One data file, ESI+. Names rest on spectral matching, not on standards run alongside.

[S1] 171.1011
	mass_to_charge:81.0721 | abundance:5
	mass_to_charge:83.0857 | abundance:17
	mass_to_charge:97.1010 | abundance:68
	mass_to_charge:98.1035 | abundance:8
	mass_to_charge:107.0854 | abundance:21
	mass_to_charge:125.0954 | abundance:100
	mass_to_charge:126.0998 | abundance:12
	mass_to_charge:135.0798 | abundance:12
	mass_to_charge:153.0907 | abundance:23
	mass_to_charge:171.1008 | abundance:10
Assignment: Composition C9H15O3+; not identified further. Estimated probability 0.98. Retention time: 3.3 min.
Peak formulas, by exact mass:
171.1008 = C9H15O3+ precursor
153.0907 = C9H13O2+ (H2O lost)
135.0798 = C9H11O+ (2 H2O lost)
125.0954 = C8H13O+ (CH2O2 lost)
107.0854 = C8H11+ (CH2O2 + H2O lost)
97.1010 = C7H13+ (C2H2O3 lost)
83.0857 = C6H11+ (C3H4O3 lost)

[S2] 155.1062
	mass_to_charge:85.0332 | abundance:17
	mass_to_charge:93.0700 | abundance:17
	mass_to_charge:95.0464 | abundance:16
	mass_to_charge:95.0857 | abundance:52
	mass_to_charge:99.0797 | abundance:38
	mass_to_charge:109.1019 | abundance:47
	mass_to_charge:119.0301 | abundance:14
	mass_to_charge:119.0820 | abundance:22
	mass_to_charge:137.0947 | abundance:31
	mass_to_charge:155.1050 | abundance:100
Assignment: Composition C9H15O2+; not identified further. Class: Lactones. Estimated probability 1.00. Retention time: 3.9 min.
Peak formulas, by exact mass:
155.1050 = C9H15O2+ precursor
137.0947 = C9H13O+ (H2O lost)
109.1019 = C8H13+ (CH2O2 lost)
99.0797 = C6H11O+ (C3H4O lost)
95.0857 = C7H11+ (C2H4O2 lost)
93.0700 = C7H9+ (C2H6O2 lost)
Structure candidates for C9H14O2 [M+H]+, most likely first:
Octahydrocoumarin, trans-(-)-, O=C1CCC2CCCCC2O1: 0.23
6-but-3-enyloxan-2-one, C=CCCC1CCCC(=O)O1: 0.10
other: 0.67

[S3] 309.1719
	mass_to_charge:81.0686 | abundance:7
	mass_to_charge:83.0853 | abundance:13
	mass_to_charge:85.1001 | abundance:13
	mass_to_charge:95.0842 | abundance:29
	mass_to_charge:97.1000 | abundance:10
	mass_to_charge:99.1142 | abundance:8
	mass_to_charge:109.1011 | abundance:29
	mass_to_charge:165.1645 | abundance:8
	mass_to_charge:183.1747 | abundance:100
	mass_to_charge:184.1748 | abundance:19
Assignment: Likely formula C14H28O5S ([M+H]+, ion C14H29O5S+). Estimated probability 0.91. Retention time: 5.1 min.
Peak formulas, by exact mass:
183.1747 = C12H23O+
165.1645 = C12H21+
109.1011 = C8H13+
97.1000 = C7H13+
95.0842 = C7H11+
85.1001 = C6H13+
83.0853 = C6H11+
81.0686 = C6H9+
Structure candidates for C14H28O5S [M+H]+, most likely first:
2-dodecanoyloxyethanesulfonic acid, CCCCCCCCCCCC(=O)OCCS(=O)(=O)O: 0.43
other: 0.57

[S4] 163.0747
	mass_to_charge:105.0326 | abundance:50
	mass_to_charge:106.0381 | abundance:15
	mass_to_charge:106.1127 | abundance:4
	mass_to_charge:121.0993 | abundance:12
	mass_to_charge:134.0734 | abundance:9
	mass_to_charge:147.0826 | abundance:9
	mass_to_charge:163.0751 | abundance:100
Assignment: Likely formula C10H10O2 ([M+H]+, ion C10H11O2+). Estimated probability 0.98. Retention time: 6.3 min.
Peak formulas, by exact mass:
163.0751 = C10H11O2+ precursor
105.0326 = C7H5O+ (C3H6O lost)
Structure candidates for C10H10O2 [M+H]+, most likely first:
Benzoylacetone, CC(=O)CC(=O)c1ccccc1: 0.41
Allyl benzoate, C=CCOC(=O)c1ccccc1: 0.09
[6-(2-methoxyethenyl)cyclohexa-2,4-dien-1-ylidene]methanone, COC=CC1C=CC=CC1=C=O: 0.07
other: 0.43

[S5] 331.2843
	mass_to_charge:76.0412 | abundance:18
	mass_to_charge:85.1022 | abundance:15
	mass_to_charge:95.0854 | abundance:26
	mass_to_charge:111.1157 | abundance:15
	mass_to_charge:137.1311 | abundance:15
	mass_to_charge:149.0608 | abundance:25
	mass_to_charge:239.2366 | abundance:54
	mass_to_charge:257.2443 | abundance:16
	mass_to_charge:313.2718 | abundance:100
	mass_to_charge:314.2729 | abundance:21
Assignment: Composition C19H39O4+; not identified further. Estimated probability 0.98. Retention time: 7.3 min.
Peak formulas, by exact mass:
313.2718 = C19H37O3+ (H2O lost)
239.2366 = C16H31O+ (C3H8O3 lost)
137.1311 = C10H17+
111.1157 = C8H15+
95.0854 = C7H11+

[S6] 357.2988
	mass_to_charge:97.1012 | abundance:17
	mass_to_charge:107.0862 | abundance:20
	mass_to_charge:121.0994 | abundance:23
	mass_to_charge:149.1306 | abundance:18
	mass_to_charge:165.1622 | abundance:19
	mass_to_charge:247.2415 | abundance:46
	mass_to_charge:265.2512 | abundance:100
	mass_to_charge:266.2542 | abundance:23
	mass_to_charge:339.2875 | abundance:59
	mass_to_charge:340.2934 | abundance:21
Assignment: Level 3: C21H40O4 | [M+H]+ | MG 18:1 or isomer. Class: monoacylglycerol. Retention time: 7.5 min.
Peak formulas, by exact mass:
339.2875 = C21H39O3+ (H2O lost)
265.2512 = C18H33O+ (C3H8O3 lost)
247.2415 = C18H31+
165.1622 = C12H21+
107.0862 = C8H11+
97.1012 = C7H13+

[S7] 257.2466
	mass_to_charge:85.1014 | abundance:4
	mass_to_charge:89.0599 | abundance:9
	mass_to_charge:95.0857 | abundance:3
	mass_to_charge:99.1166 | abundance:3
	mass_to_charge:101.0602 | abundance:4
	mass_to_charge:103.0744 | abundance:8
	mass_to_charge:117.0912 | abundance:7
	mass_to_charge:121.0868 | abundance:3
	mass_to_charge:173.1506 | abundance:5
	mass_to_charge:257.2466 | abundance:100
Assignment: Composition C16H33O2+; not identified further. Estimated probability 1.00. Retention time: 7.8 min.
Peak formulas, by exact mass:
257.2466 = C16H33O2+ precursor
117.0912 = C6H13O2+
103.0744 = C5H11O2+
101.0602 = C5H9O2+
99.1166 = C7H15+
95.0857 = C7H11+
85.1014 = C6H13+
Structure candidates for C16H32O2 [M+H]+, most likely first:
Methyl pentadecanoate, CCCCCCCCCCCCCCC(=O)OC: 0.23
other: 0.77

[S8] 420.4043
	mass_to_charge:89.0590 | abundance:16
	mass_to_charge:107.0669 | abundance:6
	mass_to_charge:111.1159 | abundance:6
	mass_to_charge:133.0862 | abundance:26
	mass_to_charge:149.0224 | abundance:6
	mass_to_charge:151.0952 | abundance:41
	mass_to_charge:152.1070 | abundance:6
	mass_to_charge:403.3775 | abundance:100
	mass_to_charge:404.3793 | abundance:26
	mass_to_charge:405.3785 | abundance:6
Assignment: Likely formula C24H50O4 ([M+NH4]+, ion C24H54NO4+). Estimated probability 0.94. Retention time: 8.8 min.
Peak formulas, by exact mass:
403.3775 = C24H51O4+ (NH3 lost)
151.0952 = C6H15O4+
111.1159 = C8H15+
Structure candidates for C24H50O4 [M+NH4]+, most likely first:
2-[2-(2-octadecoxyethoxy)ethoxy]ethanol, CCCCCCCCCCCCCCCCCCOCCOCCOCCO: 0.50
CC(C)CCCCCCCCCCCCCCCOCCOCCOCCO (in silico): 0.03
other: 0.47

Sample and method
Species: Homo sapiens
MS platform: maXis
Study design: Forensic study of skin chemistry from swabs of volunteers' hands (fingers and palm) and of their personal objects such as phones, keys and wallets. Samples come from many healthy volunteers, analysed by LC-MS/MS.
Method: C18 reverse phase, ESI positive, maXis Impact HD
Extract: ethanol-water (1:1)
Clinical group: healthy
Material: skin swab, middle finger
Project: Forensic study, swabs of hands and objects, 80 volunteers.
Keywords: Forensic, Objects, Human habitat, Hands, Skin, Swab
